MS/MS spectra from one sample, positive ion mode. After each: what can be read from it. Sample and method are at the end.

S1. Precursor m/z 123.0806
strong (>30%): 79.0180 [C5H3O+ loss of C3H8] 123.0805 [C8H11O+ (precursor)]
medium (5-30%): 56.9652 70.0128 81.0699 [C6H9+ loss of C2H2O] 88.0231 95.0855 [C7H11+ loss of CO] 96.0444 100.0243
weak (<5%): 95.0490 [C6H7O+ loss of C2H4]
Best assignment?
Likely formula C8H10O ([M+H]+, ion C8H11O+). RT = 163 s

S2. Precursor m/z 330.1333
strong (>30%): 107.0491 [C7H7O+] 136.0759 [C8H10NO+] 165.0546 [C9H9O3+] 182.0814 [C9H12NO3+]
medium (5-30%): 123.0442 [C7H7O2+] 137.0792 147.0442 [C9H7O2+] 183.0848 284.1278 [C17H18NO3+ loss of CH2O2] 330.1322 [C18H20NO5+ (precursor)]
Annotation?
Level 3: related to the [M+H]+ ion of a known compound, O=C(CCc1ccccc1)NC(Cc1ccc(O)cc1)C(=O)O, with +O (+15.9949 Da). So [M+H]+ of C18H19NO5. Suggests an extra oxygen (hydroxylated or oxidized form). The formula is firmer than the structure. RT = 169 s

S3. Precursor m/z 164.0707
strong (>30%): 136.0759 [C8H10NO+ loss of CO] 164.0705 [C9H10NO2+ (precursor)]
medium (5-30%): 55.0547 [C4H7+] 57.0703 89.0597 105.0700 [C8H9+ loss of CHNO2] 137.0793
What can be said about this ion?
The ion is C9H10NO2+. RT = 174 s.
Candidates for C9H11NO3 [M+H-H2O]+, with the chance of each: Tyrosine, NC(Cc1ccc(O)cc1)C(=O)O 0.15; not listed 0.85

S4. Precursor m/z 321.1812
strong (>30%): 196.0972 [C10H14NO3+]
medium (5-30%): 83.0856 [C6H11+] 108.0808 [C7H10N+] 126.0915 [C7H12NO+] 136.0759 [C8H10NO+] 168.1019 [C9H14NO2+] 197.1006 261.1595 [C15H21N2O2+ loss of C2H4O2] 303.1702 [C17H23N2O3+ loss of H2O] 321.1805 [C17H25N2O4+ (precursor)]
Identity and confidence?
Tentative composition C17H25N2O4+. RT = 175 s

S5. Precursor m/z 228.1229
strong (>30%): 154.0863 [C8H12NO2+ loss of C3H6O2] 168.1019 [C9H14NO2+ loss of C2H4O2] 196.0973 [C10H14NO3+ loss of CH4O]
medium (5-30%): 81.0700 [C6H9+] 86.0965 [C5H12N+] 109.0649 [C7H9O+] 147.1171 165.1274 169.0859 [C9H13O3+ loss of C2H5NO] 210.1126 [C11H16NO3+ loss of H2O]
What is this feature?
The ion is C11H18NO4+. RT = 178 s

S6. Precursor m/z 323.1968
strong (>30%): 108.0808 [C7H10N+] 168.1019 [C9H14NO2+] 180.1019 [C10H14NO2+]
medium (5-30%): 138.0915 [C8H12NO+] 156.1019 [C8H14NO2+] 166.0863 [C9H12NO2+] 169.1052 245.1647 [C15H21N2O+ loss of C2H6O3] 305.1856 [C17H25N2O3+ loss of H2O] 306.1489
What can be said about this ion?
Tentative composition C17H27N2O4+. RT = 185 s

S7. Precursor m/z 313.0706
strong (>30%): 126.0916 137.0236 [C7H5O3+] 243.0650 [C14H11O4+ loss of C3H2O2] 313.0705 [C17H13O6+ (precursor)]
medium (5-30%): 83.0856 197.0600 [C13H9O2+] 225.0546 [C14H9O3+ loss of C3H4O3] 244.0688 269.0802 [C16H13O4+ loss of CO2] 271.0603 [C15H11O5+ loss of C2H2O]
What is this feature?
The ion is C17H13O6+. RT = 186 s

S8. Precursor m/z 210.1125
strong (>30%): 210.1126 [C11H16NO3+ (precursor)]
medium (5-30%): 83.0856 [C6H11+] 126.0915 [C7H12NO+ loss of C4H4O2] 136.0759 [C8H10NO+ loss of C3H6O2] 149.0599 [C9H9O2+ loss of C2H7NO] 166.1227 [C10H16NO+ loss of CO2] 194.1180
weak (<5%): 55.0547 [C4H7+] 105.0335 [C7H5O+] 138.1280 [C9H16N+ loss of C2O3]
Annotation?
The ion is C11H16NO3+. RT = 190 s

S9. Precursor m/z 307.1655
strong (>30%): 97.0649 [C6H9O+] 122.0602 [C7H8NO+] 138.0917 [C8H12NO+] 150.0551 [C8H8NO2+] 164.0706 [C9H10NO2+] 166.1228 [C10H16NO+] 272.1281 [C16H18NO3+ loss of H2O + NH3] 289.1547 [C16H21N2O3+ loss of H2O] 290.1386 [C16H20NO4+ loss of NH3]
medium (5-30%): 140.1072 [C8H14NO+]
Which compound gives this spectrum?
The ion is C16H23N2O4+. RT = 194 s

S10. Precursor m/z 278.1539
strong (>30%): 70.0654 [C4H8N+] 247.1116 [C18H15O+ loss of CH5N] 278.1537 [C19H20NO+ (precursor)]
medium (5-30%): 207.0805 [C15H11O+ loss of C4H9N] 219.1166 [C17H15+ loss of C2H5NO] 221.0960 [C16H13O+ loss of C3H7N] 229.1013 [C18H13+ loss of CH7NO] 232.0881 [C17H12O+•] 235.1120 [C17H15O+ loss of C2H5N] 248.1152
Which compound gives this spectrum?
Likely formula C19H19NO ([M+H]+, ion C19H20NO+). RT = 199 s.
Candidates for C19H19NO [M+H]+, with the chance of each: CNCCC=C1c2ccccc2C=Cc2c(O)cccc21 0.13; CNCCC=C1c2ccccc2C=Cc2ccc(O)cc21 (in silico) 0.03; not listed 0.84

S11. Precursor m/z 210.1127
strong (>30%): 210.1127 [C11H16NO3+ (precursor)]
medium (5-30%): 136.0760 [C8H10NO+ loss of C3H6O2] 150.0914 [C9H12NO+ loss of C2H4O2] 164.1071 [C10H14NO+ loss of CH2O2]
weak (<5%): 110.0601 [C6H8NO+] 149.0599 [C9H9O2+ loss of C2H7NO] 151.1118 [C10H15O+ loss of CHNO2] 166.1228 [C10H16NO+ loss of CO2] 182.1179 [C10H16NO2+ loss of CO] 195.0896 [C10H13NO3+•]
What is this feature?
The ion is C11H16NO3+. RT = 202 s

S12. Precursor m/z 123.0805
strong (>30%): 79.0180 [C5H3O+ loss of C3H8] 123.0806 [C8H11O+ (precursor)]
medium (5-30%): 56.9652 70.0128 88.0232
weak (<5%): 81.0700 [C6H9+ loss of C2H2O] 83.0604 95.0855 [C7H11+ loss of CO] 96.0444 100.0244
Best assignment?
Likely formula C8H10O ([M+H]+, ion C8H11O+). RT = 205 s

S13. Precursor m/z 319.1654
strong (>30%): 148.0758 [C9H10NO+] 166.0863 [C9H12NO2+]
medium (5-30%): 95.0855 [C7H11+] 136.0761 [C8H10NO+] 138.0917 [C8H12NO+] 167.0896 194.0816 [C10H12NO3+] 196.0971 [C10H14NO3+] 231.1492 [C14H19N2O+ loss of C3H4O3] 273.1596 [C16H21N2O2+ loss of CH2O2]
Best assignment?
Likely formula C17H22N2O4 ([M+H]+, ion C17H23N2O4+). RT = 207 s

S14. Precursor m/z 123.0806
strong (>30%): 79.0180 [C5H3O+ loss of C3H8] 123.0805 [C8H11O+ (precursor)]
medium (5-30%): 56.9652 70.0129 88.0231
weak (<5%): 67.0545 [C5H7+ loss of C3H4O] 81.0700 [C6H9+ loss of C2H2O] 84.0444 95.0854 [C7H11+ loss of CO] 100.0243
What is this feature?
Likely formula C8H10O ([M+H]+, ion C8H11O+). RT = 216 s

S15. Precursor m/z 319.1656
strong (>30%): 138.0916 [C8H12NO+] 148.0758 [C9H10NO+] 166.0863 [C9H12NO2+] 301.1546 [C17H21N2O3+ loss of H2O]
medium (5-30%): 136.0759 [C8H10NO+] 167.0897 194.0817 [C10H12NO3+] 196.0972 [C10H14NO3+] 231.1489 [C14H19N2O+ loss of C3H4O3] 273.1596 [C16H21N2O2+ loss of CH2O2]
Identity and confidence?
Likely formula C17H22N2O4 ([M+H]+, ion C17H23N2O4+). RT = 218 s

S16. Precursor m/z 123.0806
strong (>30%): 79.0180 [C5H3O+ loss of C3H8] 123.0806 [C8H11O+ (precursor)]
medium (5-30%): 56.9652 70.0128 81.0700 [C6H9+ loss of C2H2O] 88.0232
weak (<5%): 83.0605 84.0445 95.0855 [C7H11+ loss of CO] 100.0244
What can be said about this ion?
Likely formula C8H10O ([M+H]+, ion C8H11O+). RT = 226 s

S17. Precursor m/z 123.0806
strong (>30%): 79.0180 [C5H3O+ loss of C3H8] 123.0805 [C8H11O+ (precursor)]
medium (5-30%): 56.9652 70.0128 81.0700 [C6H9+ loss of C2H2O] 83.0605 88.0231
weak (<5%): 84.0444 100.0242
What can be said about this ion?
Likely formula C8H10O ([M+H]+, ion C8H11O+). RT = 237 s

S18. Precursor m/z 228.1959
strong (>30%): 81.0700 [C6H9+] 83.0856 [C6H11+] 95.0855 [C7H11+] 109.1013 [C8H13+] 175.1483 [C13H19+ loss of 2 H2O + NH3]
medium (5-30%): 67.0545 [C5H7+] 69.0702 [C5H9+] 97.1012 [C7H13+] 147.1169 [C11H15+ loss of C2H11NO2] 193.1590 [C13H21O+ loss of H2O + NH3]
Which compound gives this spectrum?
The ion is C13H26NO2+. RT = 238 s

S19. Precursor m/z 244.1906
strong (>30%): 226.1800 [C13H24NO2+ loss of H2O]
medium (5-30%): 81.0700 [C6H9+] 83.0856 [C6H11+] 95.0855 [C7H11+] 107.0855 [C8H11+] 109.1012 [C8H13+] 163.1482 [C12H19+ loss of CH7NO3] 180.1749 [C12H22N+ loss of CH2O2 + H2O] 208.1697 [C13H22NO+ loss of 2 H2O] 227.1837
What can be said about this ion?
Likely formula C13H25NO3 ([M+H]+, ion C13H26NO3+). RT = 239 s.
Candidates for C13H25NO3 [M+H]+, with the chance of each: 13-amino-13-oxotridecanoic acid, NC(=O)CCCCCCCCCCCC(=O)O (in silico) 0.21; not listed 0.79

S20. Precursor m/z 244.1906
strong (>30%): 198.1493 [C11H20NO2+ loss of C2H6O] 226.1800 [C13H24NO2+ loss of H2O]
medium (5-30%): 69.0701 [C5H9+] 81.0699 [C6H9+] 95.0856 [C7H11+] 97.1012 [C7H13+] 121.1013 [C9H13+] 163.1483 [C12H19+ loss of CH7NO3] 180.1747 [C12H22N+ loss of CH2O2 + H2O] 227.1832
Best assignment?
Likely formula C13H25NO3 ([M+H]+, ion C13H26NO3+). RT = 250 s.
Candidates for C13H25NO3 [M+H]+, with the chance of each: 13-amino-13-oxotridecanoic acid, NC(=O)CCCCCCCCCCCC(=O)O (in silico) 0.21; not listed 0.79

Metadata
Sample origin: Homo sapiens
Acquired on: Q Exactive
Study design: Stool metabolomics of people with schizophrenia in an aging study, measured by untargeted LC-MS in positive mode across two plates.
Clinical group: schizophrenia
Material: stool
Method: positive mode, Q Exactive
Dataset: Schizophrenia and aging study
MassIVE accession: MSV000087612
